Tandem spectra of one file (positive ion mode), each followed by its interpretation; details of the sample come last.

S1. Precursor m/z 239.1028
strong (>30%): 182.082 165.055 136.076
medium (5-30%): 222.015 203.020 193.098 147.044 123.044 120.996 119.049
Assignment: Formula C11H14N2O4, ion [M+H]+. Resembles Gly-Tyr (NCC(=O)NC(Cc1ccc(O)cc1)C(=O)O) but not peak for peak; possibly an isomer. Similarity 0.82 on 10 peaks. Elutes at 2.6 min.
Peak assignments: 119.049: C8H7O+; 123.044: C7H7O2+; 136.076: C8H10NO+; 147.044: C9H7O2+ (loss of C2H8N2O2); 165.055: C9H9O3+ (loss of C2H6N2O); 182.082: C9H12NO3+ (loss of C2H3NO); 193.098: C10H13N2O2+ (loss of CH2O2)

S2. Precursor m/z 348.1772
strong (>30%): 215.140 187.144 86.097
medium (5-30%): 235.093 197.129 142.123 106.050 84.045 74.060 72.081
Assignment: Likely formula C14H25N3O7 ([M+H]+, ion C14H26N3O7+). Likely class: Polypeptides. (p = 0.96). Elutes at 2.6 min.
Peak assignments: 72.081: C4H10N+; 74.060: C3H8NO+; 84.045: C4H6NO+; 86.097: C5H12N+; 106.050: C3H8NO3+; 142.123: C8H16NO+; 187.144: C9H19N2O2+; 197.129: C10H17N2O2+; 215.140: C10H19N2O3+; 235.093: C8H15N2O6+
Ranked candidates for C14H25N3O7 [M+H]+: Ile-Thr-Asp, CCC(C)C(N)C(=O)NC(C(=O)NC(CC(=O)O)C(=O)O)C(C)O: 10%; Leu-Thr-Asp, CC(C)CC(N)C(=O)NC(C(=O)NC(CC(=O)O)C(=O)O)C(C)O: 7%; something else: 83%

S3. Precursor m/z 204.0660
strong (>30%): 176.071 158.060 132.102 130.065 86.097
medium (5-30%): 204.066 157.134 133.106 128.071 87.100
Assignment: Likely formula C11H9NO3 ([M+H]+, ion C11H10NO3+). Likely class: Quinolines and derivatives. (p = 0.94). Elutes at 2.6 min.
Peak assignments: 130.065: C9H8N+ (loss of C2H2O3); 158.060: C10H8NO+ (loss of CH2O2); 176.071: C10H10NO2+ (loss of CO); 204.066: C11H10NO3+ precursor

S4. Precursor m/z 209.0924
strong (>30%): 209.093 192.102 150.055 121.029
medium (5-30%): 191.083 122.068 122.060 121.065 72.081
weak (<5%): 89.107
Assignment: Composition C10H13N2O3+; not identified further. (p = 1.00). Elutes at 2.6 min.
Peak assignments: 72.081: C4H10N+; 121.029: C7H5O2+ (loss of C3H8N2O); 121.065: C8H9O+ (loss of C2H4N2O2); 122.060: C7H8NO+ (loss of C3H5NO2); 150.055: C8H8NO2+ (loss of C2H5NO); 209.093: C10H13N2O3+ precursor

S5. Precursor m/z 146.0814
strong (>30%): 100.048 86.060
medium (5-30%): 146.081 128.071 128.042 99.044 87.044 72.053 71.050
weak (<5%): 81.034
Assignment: Composition C6H12NO3+; not identified further. Possibly formed in the source. (p = 1.00). Elutes at 2.6 min.
Peak assignments: 71.050: C4H7O+ (loss of C2H5NO2); 81.034: C5H5O+ (loss of CH7NO2); 86.060: C4H8NO+ (loss of C2H4O2); 87.044: C4H7O2+ (loss of C2H5NO); 99.044: C5H7O2+ (loss of CH5NO); 128.071: C6H10NO2+ (loss of H2O); 146.081: C6H12NO3+ precursor

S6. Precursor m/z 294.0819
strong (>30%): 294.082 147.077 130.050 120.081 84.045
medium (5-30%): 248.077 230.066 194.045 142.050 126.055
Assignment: Ion C10H16NO9+; neutral C10H15NO9, RDBE 4; structure open. Elutes at 2.7 min.
Peak assignments: 84.045: C4H6NO+; 120.081: C8H10N+; 126.055: C6H8NO2+; 130.050: C5H8NO3+; 142.050: C6H8NO3+; 194.045: C9H8NO4+; 230.066: C9H12NO6+ (loss of CH2O2 + H2O); 248.077: C9H14NO7+ (loss of CH2O2); 294.082: C10H16NO9+ precursor

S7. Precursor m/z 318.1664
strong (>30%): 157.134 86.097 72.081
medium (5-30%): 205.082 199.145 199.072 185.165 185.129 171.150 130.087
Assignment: Likely formula C13H23N3O6 ([M+H]+, ion C13H24N3O6+). (p = 0.90). Elutes at 2.7 min.
Peak assignments: 72.081: C4H10N+; 86.097: C5H12N+; 130.087: C6H12NO2+; 157.134: C8H17N2O+; 171.150: C9H19N2O+; 185.129: C9H17N2O2+; 185.165: C10H21N2O+; 199.072: C8H11N2O4+; 199.145: C10H19N2O2+; 205.082: C7H13N2O5+

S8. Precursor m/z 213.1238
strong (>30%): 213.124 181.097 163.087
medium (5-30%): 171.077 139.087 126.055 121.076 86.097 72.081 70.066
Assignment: Likely formula C10H16N2O3 ([M+H]+, ion C10H17N2O3+). (p = 0.81). Elutes at 2.7 min.
Peak assignments: 70.066: C4H8N+; 72.081: C4H10N+; 86.097: C5H12N+; 121.076: C7H9N2+ (loss of C3H8O3); 126.055: C6H8NO2+ (loss of C4H9NO); 139.087: C7H11N2O+ (loss of C3H6O2); 163.087: C9H11N2O+ (loss of CH6O2); 171.077: C7H11N2O3+ (loss of C3H6); 181.097: C9H13N2O2+ (loss of CH4O); 213.124: C10H17N2O3+ precursor

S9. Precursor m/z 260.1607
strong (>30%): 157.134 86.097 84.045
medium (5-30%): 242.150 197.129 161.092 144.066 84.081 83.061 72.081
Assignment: Likely formula C11H21N3O4 ([M+H]+, ion C11H22N3O4+). (p = 0.97). Elutes at 2.7 min.
Peak assignments: 72.081: C4H10N+; 83.061: C4H7N2+; 84.045: C4H6NO+; 84.081: C5H10N+; 86.097: C5H12N+; 144.066: C6H10NO3+; 157.134: C8H17N2O+; 161.092: C6H13N2O3+ (loss of C5H9NO); 197.129: C10H17N2O2+ (loss of CH5NO2); 242.150: C11H20N3O3+ (loss of H2O)

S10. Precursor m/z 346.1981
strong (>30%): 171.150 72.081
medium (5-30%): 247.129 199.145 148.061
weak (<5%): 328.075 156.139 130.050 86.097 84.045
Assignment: Likely formula C15H27N3O6 ([M+H]+, ion C15H28N3O6+). Likely class: Polypeptides. (p = 1.00). Elutes at 2.7 min.
Peak assignments: 72.081: C4H10N+; 148.061: C5H10NO4+; 171.150: C9H19N2O+; 199.145: C10H19N2O2+; 247.129: C10H19N2O5+ (loss of C5H9NO)
Ranked candidates for C15H27N3O6 [M+H]+: Val-Val-Glu, CC(C)C(N)C(=O)NC(C(=O)NC(CCC(=O)O)C(=O)O)C(C)C: 55%; something else: 45%

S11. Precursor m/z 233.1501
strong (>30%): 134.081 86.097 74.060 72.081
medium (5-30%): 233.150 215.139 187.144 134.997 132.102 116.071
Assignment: Likely formula C10H20N2O4 ([M+H]+, ion C10H21N2O4+). Likely class: Carboxylic acids and derivatives. (p = 0.96). Elutes at 2.8 min.
Peak assignments: 72.081: C4H10N+; 74.060: C3H8NO+; 86.097: C5H12N+; 116.071: C5H10NO2+; 132.102: C6H14NO2+; 134.081: C5H12NO3+ (loss of C5H9NO); 187.144: C9H19N2O2+ (loss of CH2O2); 215.139: C10H19N2O3+ (loss of H2O); 233.150: C10H21N2O4+ precursor
Ranked candidates for C10H20N2O4 [M+H]+: Thr-Ile, CCC(C)C(NC(=O)C(N)C(C)O)C(=O)O: 30%; Threonylleucine, CC(C)CC(NC(=O)C(N)C(C)O)C(=O)O: 7%; something else: 63%

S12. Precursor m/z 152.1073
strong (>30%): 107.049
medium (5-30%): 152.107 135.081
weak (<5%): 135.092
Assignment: Composition C9H14NO+; not identified further. (p = 1.00). Elutes at 2.8 min.
Peak assignments: 107.049: C7H7O+ (loss of C2H7N); 135.081: C9H11O+ (loss of NH3); 152.107: C9H14NO+ precursor

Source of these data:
Sample origin: Solanum lycopersicum
Instrument: Q Exactive
Extract: methanol-water (1:1)
Method: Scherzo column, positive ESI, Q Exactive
Material: Endocarp
Study: Tomato Endophyte Positive Mode
MassIVE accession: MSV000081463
